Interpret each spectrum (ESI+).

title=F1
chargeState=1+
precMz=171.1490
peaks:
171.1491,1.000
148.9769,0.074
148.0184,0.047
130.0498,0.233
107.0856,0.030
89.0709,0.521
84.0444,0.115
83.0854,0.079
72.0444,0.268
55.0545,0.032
Likely formula C9H18N2O ([M+H]+, ion C9H19N2O+). Confidence 0.91. It comes off at 348 s.
Possible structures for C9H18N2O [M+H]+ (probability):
  3-Cyclohexyl-1,1-dimethylurea, CN(C)C(=O)NC1CCCCC1, p=14%
  not listed, p=86%
Assigned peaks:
  55.0545 = C4H7+
  72.0444 = C3H6NO+
  83.0854 = C6H11+
  84.0444 = C4H6NO+
  89.0709 = C3H9N2O+
  107.0856 = C8H11+
  171.1491 = C9H19N2O+ precursor

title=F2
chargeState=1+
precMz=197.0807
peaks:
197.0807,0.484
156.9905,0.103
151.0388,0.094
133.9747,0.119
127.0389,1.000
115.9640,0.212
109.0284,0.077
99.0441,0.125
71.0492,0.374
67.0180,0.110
Ion formula C10H13O4+; adduct and structure open. Confidence 1.00. It comes off at 377 s.
Assigned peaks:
  67.0180 = C4H3O+
  71.0492 = C4H7O+
  99.0441 = C5H7O2+
  109.0284 = C6H5O2+
  127.0389 = C6H7O3+
  151.0388 = C8H7O3+
  197.0807 = C10H13O4+ precursor

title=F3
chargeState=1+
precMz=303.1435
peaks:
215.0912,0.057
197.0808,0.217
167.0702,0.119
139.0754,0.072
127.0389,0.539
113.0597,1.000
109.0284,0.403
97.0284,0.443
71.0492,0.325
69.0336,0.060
Ion formula C14H23O7+; adduct and structure open. Confidence 0.99. It comes off at 370 s.
Assigned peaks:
  69.0336 = C4H5O+
  71.0492 = C4H7O+
  97.0284 = C5H5O2+
  109.0284 = C6H5O2+
  113.0597 = C6H9O2+
  127.0389 = C6H7O3+
  139.0754 = C8H11O2+
  167.0702 = C9H11O3+
  197.0808 = C10H13O4+
  215.0912 = C10H15O5+

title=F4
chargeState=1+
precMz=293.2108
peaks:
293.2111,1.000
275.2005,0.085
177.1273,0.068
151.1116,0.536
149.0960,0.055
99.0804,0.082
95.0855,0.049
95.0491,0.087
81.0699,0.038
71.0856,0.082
Ion formula C18H29O3+; adduct and structure open. Confidence 1.00. It comes off at 372 s.
Assigned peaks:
  71.0856 = C5H11+
  81.0699 = C6H9+
  95.0491 = C6H7O+
  95.0855 = C7H11+
  99.0804 = C6H11O+
  149.0960 = C10H13O+
  151.1116 = C10H15O+
  177.1273 = C12H17O+
  275.2005 = C18H27O2+
  293.2111 = C18H29O3+ precursor

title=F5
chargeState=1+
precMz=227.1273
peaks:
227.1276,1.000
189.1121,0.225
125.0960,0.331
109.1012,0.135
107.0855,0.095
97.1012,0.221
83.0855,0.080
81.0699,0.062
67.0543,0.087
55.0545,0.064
Ion formula C12H19O4+; adduct and structure open. May be an in-source fragment. Confidence 0.99. It comes off at 347 s.
Assigned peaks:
  55.0545 = C4H7+
  67.0543 = C5H7+
  81.0699 = C6H9+
  83.0855 = C6H11+
  97.1012 = C7H13+
  107.0855 = C8H11+
  109.1012 = C8H13+
  125.0960 = C8H13O+
  189.1121 = C9H17O4+
  227.1276 = C12H19O4+ precursor

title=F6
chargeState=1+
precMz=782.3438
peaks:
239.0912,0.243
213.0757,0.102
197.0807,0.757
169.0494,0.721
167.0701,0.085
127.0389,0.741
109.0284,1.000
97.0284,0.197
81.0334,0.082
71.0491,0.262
Likely formula C34H52O19 ([M+NH4]+, ion C34H56NO19+). Confidence 0.99. It comes off at 361 s.
Assigned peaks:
  71.0491 = C4H7O+
  81.0334 = C5H5O+
  97.0284 = C5H5O2+
  109.0284 = C6H5O2+
  127.0389 = C6H7O3+
  167.0701 = C9H11O3+
  169.0494 = C8H9O4+
  197.0807 = C10H13O4+
  213.0757 = C10H13O5+
  239.0912 = C12H15O5+

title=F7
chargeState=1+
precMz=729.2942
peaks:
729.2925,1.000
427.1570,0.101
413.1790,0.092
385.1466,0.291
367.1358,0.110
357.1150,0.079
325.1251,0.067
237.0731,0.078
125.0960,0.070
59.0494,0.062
Likely formula C32H50O17 ([M+Na]+, ion C32H50NaO17+). Confidence 0.93. It comes off at 369 s.
Assigned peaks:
  59.0494 = C3H7O+
  125.0960 = C8H13O+
  237.0731 = C10H14NaO5+
  325.1251 = C14H22NaO7+
  357.1150 = C14H22NaO9+
  367.1358 = C16H24NaO8+
  385.1466 = C16H26NaO9+
  427.1570 = C18H28NaO10+
  729.2925 = C32H50NaO17+ precursor

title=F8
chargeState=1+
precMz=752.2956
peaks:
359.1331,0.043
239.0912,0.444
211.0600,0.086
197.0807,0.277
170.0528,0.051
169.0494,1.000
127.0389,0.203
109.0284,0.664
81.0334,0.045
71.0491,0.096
Likely formula C32H46O19 ([M+NH4]+, ion C32H50NO19+). Confidence 0.99. It comes off at 376 s.
Possible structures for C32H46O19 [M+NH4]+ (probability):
  CC(=O)OCC1OC(OC2(COC(C)=O)OC(COC(C)=O)C(OC(C)=O)C2OC(=O)C(C)C)C(OC(=O)C(C)C)C(OC(C)=O)C1OC(C)=O, p=10%
  CC(=O)OC1C(COC(=O)C(C)C)OC(OC2OC(COC(=O)C(C)C)C(OC(C)=O)C(OC(C)=O)C2OC(C)=O)C(OC(C)=O)C1OC(C)=O, p=6%
  not listed, p=84%
Assigned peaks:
  71.0491 = C4H7O+
  81.0334 = C5H5O+
  109.0284 = C6H5O2+
  127.0389 = C6H7O3+
  169.0494 = C8H9O4+
  197.0807 = C10H13O4+
  211.0600 = C10H11O5+
  239.0912 = C12H15O5+
  359.1331 = C16H23O9+

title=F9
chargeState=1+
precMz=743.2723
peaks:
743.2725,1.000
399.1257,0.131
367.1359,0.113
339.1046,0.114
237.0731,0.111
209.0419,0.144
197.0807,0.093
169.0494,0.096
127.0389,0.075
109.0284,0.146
Likely formula C32H48O18 ([M+Na]+, ion C32H48NaO18+). Confidence 0.99. It comes off at 371 s.
Assigned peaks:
  109.0284 = C6H5O2+
  127.0389 = C6H7O3+
  169.0494 = C8H9O4+
  197.0807 = C10H13O4+
  209.0419 = C8H10NaO5+
  237.0731 = C10H14NaO5+
  339.1046 = C14H20NaO8+
  367.1359 = C16H24NaO8+
  399.1257 = C16H24NaO10+
  743.2725 = C32H48NaO18+ precursor

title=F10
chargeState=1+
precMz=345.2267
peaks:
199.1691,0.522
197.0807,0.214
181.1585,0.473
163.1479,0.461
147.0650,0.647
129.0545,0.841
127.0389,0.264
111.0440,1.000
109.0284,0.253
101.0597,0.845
Likely formula C18H32O6 ([M+H]+, ion C18H33O6+). Confidence 0.97. It comes off at 343 s.
Possible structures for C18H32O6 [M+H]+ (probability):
  O=C(O)CCCCCCCCCCCOC(=O)CCCCC(=O)O (in silico), p=12%
  not listed, p=88%
Assigned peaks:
  101.0597 = C5H9O2+
  109.0284 = C6H5O2+
  111.0440 = C6H7O2+
  127.0389 = C6H7O3+
  129.0545 = C6H9O3+
  147.0650 = C6H11O4+
  163.1479 = C12H19+
  181.1585 = C12H21O+
  199.1691 = C12H23O2+

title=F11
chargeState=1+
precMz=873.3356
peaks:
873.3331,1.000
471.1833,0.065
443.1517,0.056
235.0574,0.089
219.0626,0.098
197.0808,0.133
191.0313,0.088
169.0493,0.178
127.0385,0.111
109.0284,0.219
Likely formula C38H58O21 ([M+Na]+, ion C38H58NaO21+). Confidence 0.97. It comes off at 378 s.
Assigned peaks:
  109.0284 = C6H5O2+
  127.0385 = C6H7O3+
  169.0493 = C8H9O4+
  191.0313 = C8H8NaO4+
  197.0808 = C10H13O4+
  219.0626 = C10H12NaO4+
  235.0574 = C10H12NaO5+
  443.1517 = C18H28NaO11+
  471.1833 = C20H32NaO11+
  873.3331 = C38H58NaO21+ precursor

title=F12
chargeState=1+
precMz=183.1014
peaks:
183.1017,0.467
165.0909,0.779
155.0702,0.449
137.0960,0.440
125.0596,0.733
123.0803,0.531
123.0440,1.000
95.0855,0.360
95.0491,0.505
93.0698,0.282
Ion formula C10H15O3+; adduct and structure open. Confidence 1.00. It comes off at 357 s.
Assigned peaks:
  93.0698 = C7H9+
  95.0491 = C6H7O+
  95.0855 = C7H11+
  123.0440 = C7H7O2+
  123.0803 = C8H11O+
  125.0596 = C7H9O2+
  137.0960 = C9H13O+
  155.0702 = C8H11O3+
  165.0909 = C10H13O2+
  183.1017 = C10H15O3+ precursor

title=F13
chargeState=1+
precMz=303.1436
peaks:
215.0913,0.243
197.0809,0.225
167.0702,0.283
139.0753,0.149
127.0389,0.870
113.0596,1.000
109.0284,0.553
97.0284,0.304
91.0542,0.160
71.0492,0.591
Ion formula C14H23O7+; adduct and structure open. Confidence 0.99. It comes off at 385 s.
Assigned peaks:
  71.0492 = C4H7O+
  91.0542 = C7H7+
  97.0284 = C5H5O2+
  109.0284 = C6H5O2+
  113.0596 = C6H9O2+
  127.0389 = C6H7O3+
  139.0753 = C8H11O2+
  167.0702 = C9H11O3+
  197.0809 = C10H13O4+
  215.0913 = C10H15O5+

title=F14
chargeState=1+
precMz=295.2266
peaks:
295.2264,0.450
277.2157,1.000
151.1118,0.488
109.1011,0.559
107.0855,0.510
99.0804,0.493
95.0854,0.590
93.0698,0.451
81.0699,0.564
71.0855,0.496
Ion formula C18H31O3+; adduct and structure open. Confidence 1.00. It comes off at 334 s.
Assigned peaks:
  71.0855 = C5H11+
  81.0699 = C6H9+
  93.0698 = C7H9+
  95.0854 = C7H11+
  99.0804 = C6H11O+
  107.0855 = C8H11+
  109.1011 = C8H13+
  151.1118 = C10H15O+
  277.2157 = C18H29O2+
  295.2264 = C18H31O3+ precursor

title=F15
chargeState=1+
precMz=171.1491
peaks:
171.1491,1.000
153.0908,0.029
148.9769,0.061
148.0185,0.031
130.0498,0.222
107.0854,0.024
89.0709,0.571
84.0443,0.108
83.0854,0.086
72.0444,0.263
Likely formula C9H18N2O ([M+H]+, ion C9H19N2O+). Confidence 0.92. It comes off at 374 s.
Possible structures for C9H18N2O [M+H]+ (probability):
  3-Cyclohexyl-1,1-dimethylurea, CN(C)C(=O)NC1CCCCC1, p=14%
  not listed, p=86%
Assigned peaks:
  72.0444 = C3H6NO+
  83.0854 = C6H11+
  84.0443 = C4H6NO+
  89.0709 = C3H9N2O+
  107.0854 = C8H11+
  171.1491 = C9H19N2O+ precursor

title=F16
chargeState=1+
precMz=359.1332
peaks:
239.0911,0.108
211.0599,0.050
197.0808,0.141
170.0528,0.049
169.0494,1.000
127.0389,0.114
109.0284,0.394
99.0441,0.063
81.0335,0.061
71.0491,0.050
Tentative composition C16H23O9+. Confidence 0.89. It comes off at 375 s.
Assigned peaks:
  71.0491 = C4H7O+
  81.0335 = C5H5O+
  99.0441 = C5H7O2+
  109.0284 = C6H5O2+
  127.0389 = C6H7O3+
  169.0494 = C8H9O4+
  197.0808 = C10H13O4+
  211.0599 = C10H11O5+
  239.0911 = C12H15O5+

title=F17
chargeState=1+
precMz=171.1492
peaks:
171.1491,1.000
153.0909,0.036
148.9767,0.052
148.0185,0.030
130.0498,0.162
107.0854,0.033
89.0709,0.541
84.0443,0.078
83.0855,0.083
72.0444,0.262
Likely formula C9H18N2O ([M+H]+, ion C9H19N2O+). Confidence 0.91. It comes off at 363 s.
Possible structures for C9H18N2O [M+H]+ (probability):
  3-Cyclohexyl-1,1-dimethylurea, CN(C)C(=O)NC1CCCCC1, p=14%
  not listed, p=86%
Assigned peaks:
  72.0444 = C3H6NO+
  83.0855 = C6H11+
  84.0443 = C4H6NO+
  89.0709 = C3H9N2O+
  107.0854 = C8H11+
  171.1491 = C9H19N2O+ precursor

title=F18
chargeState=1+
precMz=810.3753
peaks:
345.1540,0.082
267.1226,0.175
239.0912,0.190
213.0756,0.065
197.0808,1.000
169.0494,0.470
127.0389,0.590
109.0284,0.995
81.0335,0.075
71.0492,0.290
Likely formula C36H56O19 ([M+NH4]+, ion C36H60NO19+). Confidence 0.95. It comes off at 385 s.
Assigned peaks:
  71.0492 = C4H7O+
  81.0335 = C5H5O+
  109.0284 = C6H5O2+
  127.0389 = C6H7O3+
  169.0494 = C8H9O4+
  197.0808 = C10H13O4+
  213.0756 = C10H13O5+
  239.0912 = C12H15O5+
  267.1226 = C14H19O5+
  345.1540 = C16H25O8+

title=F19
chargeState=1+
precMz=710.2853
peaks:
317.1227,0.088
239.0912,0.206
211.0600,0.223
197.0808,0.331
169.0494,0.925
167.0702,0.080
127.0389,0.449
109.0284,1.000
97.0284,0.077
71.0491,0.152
Likely formula C30H44O18 ([M+NH4]+, ion C30H48NO18+). Confidence 0.98. It comes off at 345 s.
Assigned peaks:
  71.0491 = C4H7O+
  97.0284 = C5H5O2+
  109.0284 = C6H5O2+
  127.0389 = C6H7O3+
  167.0702 = C9H11O3+
  169.0494 = C8H9O4+
  197.0808 = C10H13O4+
  211.0600 = C10H11O5+
  239.0912 = C12H15O5+
  317.1227 = C14H21O8+

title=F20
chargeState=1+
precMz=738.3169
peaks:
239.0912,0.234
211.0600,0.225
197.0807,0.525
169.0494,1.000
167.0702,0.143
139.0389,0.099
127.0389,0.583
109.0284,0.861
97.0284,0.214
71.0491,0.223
Likely formula C32H48O18 ([M+NH4]+, ion C32H52NO18+). Confidence 0.99. It comes off at 381 s.
Assigned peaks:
  71.0491 = C4H7O+
  97.0284 = C5H5O2+
  109.0284 = C6H5O2+
  127.0389 = C6H7O3+
  139.0389 = C7H7O3+
  167.0702 = C9H11O3+
  169.0494 = C8H9O4+
  197.0807 = C10H13O4+
  211.0600 = C10H11O5+
  239.0912 = C12H15O5+

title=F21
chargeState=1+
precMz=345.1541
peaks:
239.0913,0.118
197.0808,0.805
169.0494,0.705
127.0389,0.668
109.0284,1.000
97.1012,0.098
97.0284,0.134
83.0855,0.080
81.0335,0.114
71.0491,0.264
Tentative composition C16H25O8+. Confidence 0.81. It comes off at 372 s.
Assigned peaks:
  71.0491 = C4H7O+
  81.0335 = C5H5O+
  83.0855 = C6H11+
  97.0284 = C5H5O2+
  97.1012 = C7H13+
  109.0284 = C6H5O2+
  127.0389 = C6H7O3+
  169.0494 = C8H9O4+
  197.0808 = C10H13O4+
  239.0913 = C12H15O5+

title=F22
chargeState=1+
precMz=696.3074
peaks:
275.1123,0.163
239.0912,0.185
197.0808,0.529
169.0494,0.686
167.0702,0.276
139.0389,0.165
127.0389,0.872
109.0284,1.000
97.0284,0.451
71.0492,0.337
Likely formula C30H46O17 ([M+NH4]+, ion C30H50NO17+). Confidence 0.99. It comes off at 348 s.
Assigned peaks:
  71.0492 = C4H7O+
  97.0284 = C5H5O2+
  109.0284 = C6H5O2+
  127.0389 = C6H7O3+
  139.0389 = C7H7O3+
  167.0702 = C9H11O3+
  169.0494 = C8H9O4+
  197.0808 = C10H13O4+
  239.0912 = C12H15O5+
  275.1123 = C12H19O7+

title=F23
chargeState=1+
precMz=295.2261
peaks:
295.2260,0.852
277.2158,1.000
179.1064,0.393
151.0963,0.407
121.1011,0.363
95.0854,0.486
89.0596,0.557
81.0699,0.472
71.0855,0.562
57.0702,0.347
Likely formula C18H30O3 ([M+H]+, ion C18H31O3+). Confidence 0.96. It comes off at 362 s.
Assigned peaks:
  57.0702 = C4H9+
  71.0855 = C5H11+
  81.0699 = C6H9+
  95.0854 = C7H11+
  121.1011 = C9H13+
  179.1064 = C11H15O2+
  277.2158 = C18H29O2+
  295.2260 = C18H31O3+ precursor

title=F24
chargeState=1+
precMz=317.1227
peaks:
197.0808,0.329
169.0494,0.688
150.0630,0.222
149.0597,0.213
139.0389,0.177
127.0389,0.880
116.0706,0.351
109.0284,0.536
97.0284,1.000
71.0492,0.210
Ion formula C14H21O8+; adduct and structure open. Confidence 0.94. It comes off at 386 s.
Assigned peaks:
  71.0492 = C4H7O+
  97.0284 = C5H5O2+
  109.0284 = C6H5O2+
  127.0389 = C6H7O3+
  139.0389 = C7H7O3+
  149.0597 = C9H9O2+
  169.0494 = C8H9O4+
  197.0808 = C10H13O4+

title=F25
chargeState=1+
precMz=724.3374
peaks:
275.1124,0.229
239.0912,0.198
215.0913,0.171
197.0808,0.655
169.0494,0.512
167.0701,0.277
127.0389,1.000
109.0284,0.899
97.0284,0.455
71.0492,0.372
Likely formula C32H50O17 ([M+NH4]+, ion C32H54NO17+). Confidence 0.99. It comes off at 382 s.
Assigned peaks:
  71.0492 = C4H7O+
  97.0284 = C5H5O2+
  109.0284 = C6H5O2+
  127.0389 = C6H7O3+
  167.0701 = C9H11O3+
  169.0494 = C8H9O4+
  197.0808 = C10H13O4+
  215.0913 = C10H15O5+
  239.0912 = C12H15O5+
  275.1124 = C12H19O7+

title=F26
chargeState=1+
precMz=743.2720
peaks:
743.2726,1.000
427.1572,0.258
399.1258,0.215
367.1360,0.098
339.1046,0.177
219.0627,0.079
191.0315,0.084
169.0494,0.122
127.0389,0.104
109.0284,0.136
Likely formula C32H48O18 ([M+Na]+, ion C32H48NaO18+). Confidence 0.99. It comes off at 382 s.
Assigned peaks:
  109.0284 = C6H5O2+
  127.0389 = C6H7O3+
  169.0494 = C8H9O4+
  191.0315 = C8H8NaO4+
  219.0627 = C10H12NaO4+
  339.1046 = C14H20NaO8+
  367.1360 = C16H24NaO8+
  399.1258 = C16H24NaO10+
  427.1572 = C18H28NaO10+
  743.2726 = C32H48NaO18+ precursor

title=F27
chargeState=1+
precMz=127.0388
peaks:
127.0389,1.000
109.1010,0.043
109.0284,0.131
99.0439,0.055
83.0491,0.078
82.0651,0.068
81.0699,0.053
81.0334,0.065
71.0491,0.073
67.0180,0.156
Ion formula C6H7O3+; adduct and structure open. Confidence 1.00. Possibly an in-source product of F25. It comes off at 378 s.
Assigned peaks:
  67.0180 = C4H3O+
  71.0491 = C4H7O+
  81.0334 = C5H5O+
  83.0491 = C5H7O+
  99.0439 = C5H7O2+
  109.0284 = C6H5O2+
  127.0389 = C6H7O3+ precursor

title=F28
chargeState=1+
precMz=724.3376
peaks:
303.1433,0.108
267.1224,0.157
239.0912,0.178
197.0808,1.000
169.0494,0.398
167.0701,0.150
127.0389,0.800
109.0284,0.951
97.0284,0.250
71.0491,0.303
Likely formula C32H50O17 ([M+NH4]+, ion C32H54NO17+). Confidence 0.99. It comes off at 370 s.
Assigned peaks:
  71.0491 = C4H7O+
  97.0284 = C5H5O2+
  109.0284 = C6H5O2+
  127.0389 = C6H7O3+
  167.0701 = C9H11O3+
  169.0494 = C8H9O4+
  197.0808 = C10H13O4+
  239.0912 = C12H15O5+
  267.1224 = C14H19O5+
  303.1433 = C14H23O7+

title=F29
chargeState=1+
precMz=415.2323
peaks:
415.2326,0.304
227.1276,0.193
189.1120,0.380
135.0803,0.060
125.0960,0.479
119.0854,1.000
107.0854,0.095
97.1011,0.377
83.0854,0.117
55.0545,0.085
Ion formula C21H35O8+; adduct and structure open. Confidence 0.94. It comes off at 347 s.
Assigned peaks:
  55.0545 = C4H7+
  83.0854 = C6H11+
  97.1011 = C7H13+
  107.0854 = C8H11+
  119.0854 = C9H11+
  125.0960 = C8H13O+
  135.0803 = C9H11O+
  189.1120 = C9H17O4+
  227.1276 = C12H19O4+
  415.2326 = C21H35O8+ precursor

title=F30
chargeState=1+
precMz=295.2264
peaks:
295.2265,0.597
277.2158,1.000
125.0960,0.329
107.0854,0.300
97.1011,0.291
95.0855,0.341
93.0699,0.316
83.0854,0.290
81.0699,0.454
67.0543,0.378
Ion formula C18H31O3+; adduct and structure open. Confidence 1.00. It comes off at 349 s.
Assigned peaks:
  67.0543 = C5H7+
  81.0699 = C6H9+
  83.0854 = C6H11+
  93.0699 = C7H9+
  95.0855 = C7H11+
  97.1011 = C7H13+
  107.0854 = C8H11+
  125.0960 = C8H13O+
  277.2158 = C18H29O2+
  295.2265 = C18H31O3+ precursor

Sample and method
Source given for the study: built environment
Acquired on: Q Exactive
Method: C18 positive ESI Q Exactive Plus
Surface location: flag
Extract: 50% ethanol
Setting: office building
Material: metal surface swab
Study: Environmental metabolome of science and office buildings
